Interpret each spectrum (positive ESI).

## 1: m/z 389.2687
81.070 <26%> = C6H9+
93.070 <20%> = C7H9+
95.086 <33%> = C7H11+
99.044 <19%> = C5H7O2+
105.070 <23%> = C8H9+
107.086 <34%> = C8H11+
119.086 <25%> = C9H11+
121.101 <20%> = C9H13+
123.081 <18%> = C8H11O+
125.096 <15%> = C8H13O+
131.086 <16%> = C10H11+
133.101 <22%> = C10H13+
145.101 <27%> = C11H13+
147.117 <18%> = C11H15+
149.096 <33%> = C10H13O+
157.101 <20%> = C12H13+
159.117 <22%> = C12H15+
171.117 <19%> = C13H15+
197.132 <19%> = C15H17+
211.148 <19%> = C16H19+
213.164 <38%> = C16H21+
229.159 <17%> = C16H21O+
231.174 <27%> = C16H23O+
247.170 <17%>
335.237 <18%> = C24H31O+ (loss of 3 H2O)
353.248 <100%> = C24H33O2+ (loss of 2 H2O)
371.258 <91%> = C24H35O3+ (loss of H2O)
389.271 <28%> = C24H37O4+ precursor
Assignment: The ion is C24H37O4+. Likely class: Steroids and steroid derivatives. Confidence 1.00. RT 258 s.
Structure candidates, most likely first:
0.16 3,12-Diketocholanic acid, CC(CCC(=O)O)C1CCC2C3CCC4CC(=O)CCC4(C)C3CC(=O)C12C as [M+H]+
0.09 CC(CCC(=O)O)C1CCC2C3CCC4CC(O)CC(=O)C4(C)C3CC(O)C12C as [M+H-H2O]+
0.04 3,6-Diketocholanic acid, CC(CCC(=O)O)C1CCC2C3CC(=O)C4CC(=O)CCC4(C)C3CCC12C as [M+H]+
0.04 6beta,12alpha-Dihydroxy-3-oxo-5beta-cholan-24-oic Acid, CC(CCC(=O)O)C1CCC2C3CC(O)C4CC(=O)CCC4(C)C3CC(O)C12C as [M+H-H2O]+
0.67 other

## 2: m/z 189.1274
67.055 <3%> = C5H7+
81.070 <4%> = C6H9+
89.060 <21%>
91.054 <9%> = C7H7+ (loss of C6H10O)
93.070 <4%> = C7H9+ (loss of C6H8O)
99.044 <3%>
105.070 <10%> = C8H9+ (loss of C5H8O)
107.049 <3%> = C7H7O+ (loss of C6H10)
107.086 <6%> = C8H11+ (loss of C5H6O)
119.086 <18%> = C9H11+ (loss of C4H6O)
121.101 <3%> = C9H13+ (loss of C4H4O)
128.062 <3%>
129.070 <4%> = C10H9+ (loss of C3H8O)
131.086 <7%> = C10H11+ (loss of C3H6O)
133.065 <3%> = C9H9O+ (loss of C4H8)
133.101 <12%> = C10H13+ (loss of C3H4O)
143.086 <12%> = C11H11+ (loss of C2H6O)
145.049 <3%>
145.101 <15%> = C11H13+ (loss of C2H4O)
147.080 <9%> = C10H11O+ (loss of C3H6)
147.117 <22%> = C11H15+ (loss of C2H2O)
156.094 <17%> = C12H12+•
159.117 <7%> = C12H15+ (loss of CH2O)
161.096 <10%> = C11H13O+ (loss of C2H4)
161.133 <6%> = C12H17+ (loss of CO)
171.117 <45%> = C13H15+ (loss of H2O)
174.104 <6%> = C12H14O+•
189.127 <100%> = C13H17O+ precursor
Assignment: The ion is C13H17O+. Confidence 1.00. RT 253 s.

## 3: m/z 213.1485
55.055 <21%> = C4H7+
57.034 <8%> = C3H5O+
67.055 <69%> = C5H7+
69.070 <31%> = C5H9+
79.054 <32%> = C6H7+
81.070 <100%> = C6H9+
83.049 <7%> = C5H7O+
83.086 <76%> = C6H11+
91.054 <20%> = C7H7+
93.070 <74%> = C7H9+
95.085 <34%> = C7H11+
97.065 <19%> = C6H9O+
105.070 <7%> = C8H9+
107.085 <38%> = C8H11+
111.080 <38%> = C7H11O+
117.070 <12%> = C9H9+ (loss of C3H12O3)
121.065 <11%>
121.101 <22%> = C9H13+ (loss of C3H8O3)
131.086 <14%> = C10H11+ (loss of C2H10O3)
133.101 <23%> = C10H13+ (loss of C2H8O3)
135.117 <23%> = C10H15+ (loss of C2H6O3)
139.075 <7%> = C8H11O2+ (loss of C4H10O)
149.132 <50%> = C11H17+ (loss of CH2O2 + H2O)
157.086 <16%> = C8H13O3+ (loss of C4H8)
159.117 <24%> = C12H15+ (loss of 3 H2O)
175.096 <27%>
177.127 <9%> = C12H17O+ (loss of 2 H2O)
195.138 <8%> = C12H19O2+ (loss of H2O)
Assignment: The ion is C12H21O3+. Confidence 1.00. RT 264 s.

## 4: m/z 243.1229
59.050 <9%> = C3H7O+
67.055 <23%> = C5H7+
79.054 <14%> = C6H7+
81.034 <9%> = C5H5O+
81.070 <27%> = C6H9+
91.054 <21%> = C7H7+
93.070 <14%> = C7H9+
95.049 <22%> = C6H7O+
95.085 <25%> = C7H11+
99.044 <12%> = C5H7O2+
105.070 <27%> = C8H9+
107.049 <15%> = C7H7O+
107.085 <10%> = C8H11+
109.101 <10%> = C8H13+
117.070 <9%> = C9H9+
119.085 <21%> = C9H11+
123.080 <50%> = C8H11O+
133.101 <44%> = C10H13+
143.086 <14%> = C11H11+
151.075 <17%> = C9H11O2+ (loss of C3H8O3)
151.112 <19%> = C10H15O+ (loss of C2H4O4)
161.096 <42%> = C11H13O+ (loss of CH6O4)
171.080 <10%> = C12H11O+ (loss of H8O4)
179.107 <32%> = C11H15O2+ (loss of CH2O2 + H2O)
189.091 <20%> = C12H13O2+ (loss of 3 H2O)
197.117 <15%> = C11H17O3+ (loss of CH2O2)
207.102 <10%> = C12H15O3+ (loss of 2 H2O)
243.122 <100%> = C12H19O5+ precursor
Assignment: The ion is C12H19O5+. Confidence 1.00. RT 259 s.

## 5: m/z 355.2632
81.070 <9%> = C6H9+
93.070 <9%> = C7H9+
95.086 <10%> = C7H11+
105.070 <11%> = C8H9+
107.085 <13%> = C8H11+
109.101 <7%> = C8H13+
119.086 <10%> = C9H11+
121.101 <7%> = C9H13+
131.086 <6%> = C10H11+
133.101 <10%> = C10H13+
135.117 <6%> = C10H15+
145.101 <12%> = C11H13+
147.117 <10%> = C11H15+
157.101 <5%> = C12H13+
159.117 <11%> = C12H15+
161.132 <7%> = C12H17+
173.132 <6%> = C13H17+
185.132 <4%> = C14H17+
187.148 <4%> = C14H19+
199.148 <7%> = C15H19+
201.164 <4%> = C15H21+
213.164 <16%> = C16H21+
215.179 <4%> = C16H23+
227.179 <7%> = C17H23+
241.195 <8%> = C18H25+
319.242 <5%> = C24H31+ (loss of 2 H2O)
337.253 <7%> = C24H33O+ (loss of H2O)
355.263 <100%> = C24H35O2+ precursor
Assignment: The ion is C24H35O2+. Likely class: Steroids and steroid derivatives. Confidence 1.00. RT 257 s.

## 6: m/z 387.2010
55.055 <31%> = C4H7+
67.055 <11%> = C5H7+
69.070 <57%> = C5H9+
79.054 <18%> = C6H7+
81.070 <7%> = C6H9+
83.086 <100%> = C6H11+
93.070 <7%> = C7H9+
97.065 <25%> = C6H9O+
97.101 <58%> = C7H13+
107.085 <17%> = C8H11+
111.080 <43%> = C7H11O+
115.075 <8%> = C6H11O2+
125.060 <14%> = C7H9O2+
125.096 <65%> = C8H13O+
129.091 <9%> = C7H13O2+
137.060 <12%> = C8H9O2+
139.075 <8%> = C8H11O2+
143.070 <99%> = C7H11O3+
157.086 <20%> = C8H13O3+
161.081 <22%> = C7H13O4+
171.102 <8%> = C9H15O3+
175.096 <46%> = C8H15O4+
189.112 <39%> = C9H17O4+
191.070 <13%> = C11H11O3+
199.096 <8%> = C10H15O4+
213.112 <14%> = C11H17O4+
227.128 <22%> = C12H19O4+
387.201 <49%> = C19H31O8+ precursor
Assignment: The ion is C19H31O8+. Confidence 0.96. RT 247 s.

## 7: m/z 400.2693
60.081 <24%> = C3H10N+
85.029 <90%> = C4H5O2+
89.060 <4%>
91.054 <4%> = C7H7+
93.070 <8%> = C7H9+
95.086 <7%> = C7H11+
99.044 <6%> = C5H7O2+
105.070 <5%> = C8H9+
107.086 <5%> = C8H11+
109.101 <5%> = C8H13+
111.080 <4%> = C7H11O+
117.070 <5%> = C9H9+
119.086 <13%> = C9H11+
121.065 <4%> = C8H9O+
121.101 <6%> = C9H13+
123.081 <7%> = C8H11O+
135.080 <4%> = C9H11O+
137.096 <10%> = C9H13O+
144.102 <7%> = C7H14NO2+
149.060 <17%> = C9H9O2+
150.063 <15%>
161.133 <5%> = C12H17+
175.148 <19%> = C13H19+
185.132 <15%> = C14H17+
203.143 <18%> = C14H19O+
221.154 <36%> = C14H21O2+
323.185 <8%> = C18H27O5+ (loss of C3H11NO)
400.271 <100%> = C21H38NO6+ precursor
Assignment: acylcarnitine; CAR 14:2;O2; C21H37NO6; [M+H]+. RT 255 s.

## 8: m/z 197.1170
55.055 <13%> = C4H7+
67.055 <38%> = C5H7+
69.070 <16%> = C5H9+
79.055 <18%> = C6H7+
81.034 <23%> = C5H5O+
81.070 <52%> = C6H9+
83.049 <15%> = C5H7O+
83.086 <9%> = C6H11+
85.028 <11%> = C4H5O2+
91.054 <44%> = C7H7+
93.070 <27%> = C7H9+
95.049 <21%> = C6H7O+
95.086 <24%> = C7H11+
97.065 <10%> = C6H9O+
105.070 <37%> = C8H9+ (loss of C3H8O3)
107.086 <32%> = C8H11+ (loss of C3H6O3)
109.065 <12%> = C7H9O+ (loss of C4H8O2)
109.101 <67%> = C8H13+ (loss of C3H4O3)
119.086 <17%> = C9H11+ (loss of C2H6O3)
123.080 <13%> = C8H11O+ (loss of C3H6O2)
123.117 <28%> = C9H15+ (loss of C2H2O3)
133.101 <100%> = C10H13+ (loss of CH2O2 + H2O)
137.096 <17%> = C9H13O+ (loss of C2H4O2)
151.075 <11%> = C9H11O2+ (loss of C2H6O)
151.112 <44%> = C10H15O+ (loss of CH2O2)
161.096 <18%> = C11H13O+ (loss of 2 H2O)
179.106 <20%> = C11H15O2+ (loss of H2O)
197.117 <79%> = C11H17O3+ precursor
Assignment: The ion is C11H17O3+. Confidence 1.00. RT 262 s.

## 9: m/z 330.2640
95.086 <11%> = C7H11+
116.107 <8%> = C6H14NO+
128.143 <6%> = C8H18N+
130.123 <100%> = C7H16NO+
144.138 <4%> = C8H18NO+
198.149 <5%> = C11H20NO2+
295.226 <12%> = C18H31O3+ (loss of H2O + NH3)
330.265 <6%> = C18H36NO4+ precursor
Assignment: The ion is C18H36NO4+. Confidence 0.99. RT 247 s.

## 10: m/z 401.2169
55.055 <29%> = C4H7+
67.055 <7%> = C5H7+
69.034 <5%> = C4H5O+
69.070 <14%> = C5H9+
79.054 <5%> = C6H7+
81.070 <7%> = C6H9+
83.086 <100%> = C6H11+
93.070 <7%> = C7H9+
97.101 <56%> = C7H13+
107.086 <15%> = C8H11+
111.080 <42%> = C7H11O+
125.096 <63%> = C8H13O+
129.091 <9%> = C7H13O2+
135.080 <5%> = C9H11O+
139.075 <7%> = C8H11O2+
153.091 <5%> = C9H13O2+
157.086 <20%> = C8H13O3+
171.101 <9%> = C9H15O3+
175.096 <48%> = C8H15O4+
189.112 <38%> = C9H17O4+
213.112 <15%> = C11H17O4+
227.128 <18%> = C12H19O4+
383.207 <7%> = C20H31O7+ (loss of H2O)
401.217 <43%> = C20H33O8+ precursor
Assignment: Best ion formula, uncertain: C20H33O8+. Confidence 0.70. RT 262 s.

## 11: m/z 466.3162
121.065 <100%> = C8H9O+
180.102 <57%> = C10H14NO2+
280.191 <40%> = C16H26NO3+
466.317 <20%> = C26H44NO6+ precursor
Assignment: Best ion formula, uncertain: C26H44NO6+. Confidence 0.51. RT 257 s.

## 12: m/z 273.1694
55.055 <19%> = C4H7+
57.034 <12%> = C3H5O+
67.055 <15%> = C5H7+
69.034 <6%> = C4H5O+
69.070 <5%> = C5H9+
79.054 <10%> = C6H7+
81.070 <8%> = C6H9+
83.086 <23%> = C6H11+
93.070 <10%> = C7H9+
97.101 <86%> = C7H13+
107.085 <34%> = C8H11+
109.101 <6%> = C8H13+
111.080 <4%> = C7H11O+
125.096 <100%> = C8H13O+
135.080 <21%> = C9H11O+
143.107 <5%> = C8H15O2+
153.091 <20%> = C9H13O2+
171.102 <14%> = C9H15O3+
171.138 <6%> = C10H19O2+
189.112 <40%> = C9H17O4+ (loss of C5H8O)
217.143 <26%> = C11H21O4+ (loss of C3H4O)
273.167 <24%> = C14H25O5+ precursor
Assignment: Ion C14H25O5+, likely [M+H]+ of C14H24O5; structure open. Confidence 0.83. RT 248 s.

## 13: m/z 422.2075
84.081 <100%> = C5H10N+
130.065 <25%> = C9H8N+
158.060 <4%> = C10H8NO+
202.123 <76%> = C13H16NO+
265.155 <21%> = C14H21N2O3+
Assignment: Ion C24H28N3O4+, likely [M+H]+ of C24H27N3O4; structure open. Likely class: Carboxylic acids and derivatives. Confidence 0.99. RT 251 s.
Structure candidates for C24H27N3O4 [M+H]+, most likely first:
0.18 O=C(Cc1ccccc1)NCCCCC(NC(=O)Cc1c[nH]c2ccccc12)C(=O)O (in silico)
0.82 other

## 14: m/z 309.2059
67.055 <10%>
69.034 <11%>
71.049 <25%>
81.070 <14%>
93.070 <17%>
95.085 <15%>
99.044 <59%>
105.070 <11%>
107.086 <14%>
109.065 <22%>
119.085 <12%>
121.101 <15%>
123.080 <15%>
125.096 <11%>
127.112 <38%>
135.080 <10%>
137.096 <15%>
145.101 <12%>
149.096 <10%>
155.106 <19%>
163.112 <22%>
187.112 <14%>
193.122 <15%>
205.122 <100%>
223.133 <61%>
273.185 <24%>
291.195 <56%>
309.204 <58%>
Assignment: Not annotated. RT 254 s.

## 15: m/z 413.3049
55.055 <10%> = C4H7+
67.055 <9%> = C5H7+
69.070 <6%> = C5H9+
70.065 <11%>
79.054 <24%> = C6H7+
81.070 <44%> = C6H9+
83.086 <13%> = C6H11+
91.054 <7%> = C7H7+
95.086 <47%> = C7H11+
97.101 <42%> = C7H13+
105.070 <16%> = C8H9+
107.085 <13%> = C8H11+
109.101 <6%> = C8H13+
123.080 <100%> = C8H11O+
125.096 <48%> = C8H13O+
141.091 <24%> = C8H13O2+
151.075 <7%> = C9H11O2+
153.091 <5%> = C9H13O2+
159.076 <5%>
169.086 <10%> = C9H13O3+
171.101 <9%> = C9H15O3+
187.096 <24%>
189.112 <33%>
227.128 <33%>
231.113 <5%>
232.117 <6%>
349.289 <7%> = C26H37+ (loss of CH2O2 + H2O)
413.302 <7%> = C27H41O3+ precursor
Assignment: Formula only (level 4): ion C27H41O3+; adduct uncertain. RT 262 s.

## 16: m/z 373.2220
55.055 <40%> = C4H7+
67.055 <12%> = C5H7+
69.070 <18%> = C5H9+
79.054 <13%> = C6H7+
81.070 <7%> = C6H9+
83.086 <100%> = C6H11+
93.070 <13%> = C7H9+
97.101 <53%> = C7H13+
107.085 <15%> = C8H11+
111.080 <41%> = C7H11O+
125.096 <54%> = C8H13O+
129.091 <18%> = C7H13O2+
139.075 <6%> = C8H11O2+
143.107 <7%> = C8H15O2+
157.086 <11%> = C8H13O3+
171.102 <6%> = C9H15O3+
175.096 <28%> = C8H15O4+
189.112 <28%> = C9H17O4+
213.111 <4%> = C11H17O4+
227.127 <5%> = C12H19O4+
245.138 <24%> = C12H21O5+
373.225 <29%> = C19H33O7+ precursor
Assignment: Best ion formula, uncertain: C19H33O7+. Confidence 0.88. RT 252 s.

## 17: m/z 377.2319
69.034 <9%> = C4H5O+
71.049 <23%> = C4H7O+
93.070 <12%> = C7H9+
99.044 <29%> = C5H7O2+
105.070 <10%> = C8H9+
107.085 <18%> = C8H11+
109.065 <13%> = C7H9O+
109.101 <13%> = C8H13+
119.086 <12%> = C9H11+
121.065 <10%> = C8H9O+
121.102 <10%> = C9H13+
123.081 <12%> = C8H11O+
125.096 <26%> = C8H13O+
127.076 <9%> = C7H11O2+
127.112 <47%> = C8H15O+
133.101 <11%> = C10H13+
135.117 <10%> = C10H15+
145.101 <11%> = C11H13+
149.096 <11%> = C10H13O+
151.112 <10%> = C10H15O+
155.107 <29%> = C9H15O2+
161.096 <9%> = C11H13O+
163.112 <13%> = C11H15O+
171.117 <9%> = C13H15+
209.118 <20%> = C12H17O3+
291.160 <11%> = C17H23O4+ (loss of C5H10O)
359.220 <16%>
377.231 <100%> = C22H33O5+ precursor
Assignment: Best ion formula, uncertain: C22H33O5+. Confidence 0.84. RT 263 s.

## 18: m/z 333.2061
81.070 <15%> = C6H9+
93.070 <16%> = C7H9+
95.086 <13%> = C7H11+
99.044 <12%> = C5H7O2+
105.070 <10%> = C8H9+
107.086 <17%> = C8H11+
109.065 <17%> = C7H9O+
111.081 <11%> = C7H11O+
119.085 <14%> = C9H11+
121.065 <16%> = C8H9O+
123.080 <13%> = C8H11O+
131.086 <13%> = C10H11+
133.101 <11%> = C10H13+
135.080 <16%> = C9H11O+
145.101 <14%> = C11H13+
147.117 <15%> = C11H15+
149.096 <12%> = C10H13O+
161.096 <10%> = C11H13O+
163.027 <11%>
163.112 <10%> = C11H15O+
165.091 <9%> = C10H13O2+
171.117 <17%> = C13H15+
175.112 <11%> = C12H15O+
183.102 <14%> = C10H15O3+
189.128 <31%> = C13H17O+
297.186 <11%> = C20H25O2+ (loss of 2 H2O)
315.195 <28%> = C20H27O3+ (loss of H2O)
333.205 <100%> = C20H29O4+ precursor
Assignment: The ion is C20H29O4+. Confidence 1.00. RT 253 s.

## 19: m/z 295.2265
57.070 <48%> = C4H9+
67.055 <61%> = C5H7+
69.070 <52%> = C5H9+
79.054 <43%> = C6H7+
81.070 <87%> = C6H9+
83.086 <39%> = C6H11+
93.070 <93%> = C7H9+
95.049 <52%> = C6H7O+
95.086 <83%> = C7H11+
99.044 <38%>
99.080 <46%> = C6H11O+
105.070 <46%> = C8H9+
107.086 <77%> = C8H11+
109.101 <68%> = C8H13+
111.080 <45%>
119.085 <38%> = C9H11+
121.101 <50%> = C9H13+
123.080 <37%> = C8H11O+
125.096 <49%> = C8H13O+
127.075 <37%>
127.112 <38%>
133.101 <53%> = C10H13+
147.117 <38%> = C11H15+
151.112 <55%> = C10H15O+
167.107 <37%>
179.143 <68%> = C12H19O+
209.117 <52%>
277.217 <100%> = C18H29O2+ (loss of H2O)
Assignment: Tentative: FA 18:3;O (C18H30O3, [M+H]+). Only the carbons, unsaturation and extra oxygens of the chain are known. Compound class: fatty acid. RT 256 s.

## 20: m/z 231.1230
55.055 <18%> = C4H7+
57.034 <13%> = C3H5O+
69.070 <14%> = C5H9+
83.086 <100%> = C6H11+
93.070 <6%> = C7H9+
95.085 <5%> = C7H11+
111.080 <48%> = C7H11O+
121.065 <4%> = C8H9O+
129.091 <11%> = C7H13O2+
139.075 <8%> = C8H11O2+ (loss of C3H8O3)
157.086 <23%> = C8H13O3+ (loss of C3H6O2)
175.096 <65%> = C8H15O4+ (loss of C3H4O)
231.121 <34%> = C11H19O5+ precursor
Assignment: The ion is C11H19O5+. Confidence 0.99. RT 260 s.

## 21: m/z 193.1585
67.055 <9%> = C5H7+
81.034 <22%> = C5H5O+
81.070 <16%> = C6H9+
91.054 <13%> = C7H7+
93.070 <24%> = C7H9+
95.049 <15%> = C6H7O+ (loss of C7H14)
95.085 <18%> = C7H11+ (loss of C6H10O)
105.033 <10%>
105.070 <27%> = C8H9+ (loss of C5H12O)
107.085 <38%> = C8H11+ (loss of C5H10O)
109.065 <12%> = C7H9O+ (loss of C6H12)
109.101 <10%> = C8H13+ (loss of C5H8O)
119.085 <35%> = C9H11+ (loss of C4H10O)
121.101 <11%> = C9H13+ (loss of C4H8O)
123.080 <17%> = C8H11O+ (loss of C5H10)
123.117 <9%> = C9H15+ (loss of C4H6O)
133.065 <10%>
133.101 <65%> = C10H13+ (loss of C3H8O)
135.080 <10%> = C9H11O+ (loss of C4H10)
135.117 <100%> = C10H15+ (loss of C3H6O)
137.096 <23%> = C9H13O+ (loss of C4H8)
147.117 <26%> = C11H15+ (loss of C2H6O)
151.063 <81%>
151.111 <11%> = C10H15O+ (loss of C3H6)
157.101 <9%>
175.112 <19%>
175.148 <68%> = C13H19+ (loss of H2O)
193.159 <94%> = C13H21O+ precursor
Assignment: The ion is C13H21O+. Confidence 1.00. RT 246 s.
Structure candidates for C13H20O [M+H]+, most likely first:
0.17 Ionone, CC(=O)C=CC1C(C)=CCCC1(C)C
0.03 pseudoionone, CC(=O)C=CC=C(C)CCC=C(C)C
0.80 other

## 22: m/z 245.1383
55.055 <25%> = C4H7+
57.034 <18%> = C3H5O+
67.055 <15%> = C5H7+
69.034 <8%> = C4H5O+
69.070 <5%> = C5H9+
79.054 <10%> = C6H7+
81.070 <10%> = C6H9+
83.049 <4%>
83.086 <24%> = C6H11+
93.070 <5%> = C7H9+
97.101 <92%> = C7H13+
107.086 <25%> = C8H11+
109.101 <5%> = C8H13+
125.096 <100%> = C8H13O+
135.080 <10%> = C9H11O+
143.106 <4%>
153.091 <6%> = C9H13O2+ (loss of C3H8O3)
171.102 <14%> = C9H15O3+ (loss of C3H6O2)
189.112 <66%> = C9H17O4+ (loss of C3H4O)
245.137 <56%> = C12H21O5+ precursor
Assignment: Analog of Diethyl 2-methyl-3-oxosuccinate (CCOC(=O)C(=O)C(C)C(=O)OCC); mass difference +42.0470, +C3H6. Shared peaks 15, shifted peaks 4. So [M+H]+ of C12H20O5. Treat the relationship as a lead only. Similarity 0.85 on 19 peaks. Co-elutes with scan 16, which gives this ion as a fragment: possibly formed in the source. RT 249 s.

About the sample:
Source given for the study: environmental samples
Mass spectrometer: Q Exactive
Preparation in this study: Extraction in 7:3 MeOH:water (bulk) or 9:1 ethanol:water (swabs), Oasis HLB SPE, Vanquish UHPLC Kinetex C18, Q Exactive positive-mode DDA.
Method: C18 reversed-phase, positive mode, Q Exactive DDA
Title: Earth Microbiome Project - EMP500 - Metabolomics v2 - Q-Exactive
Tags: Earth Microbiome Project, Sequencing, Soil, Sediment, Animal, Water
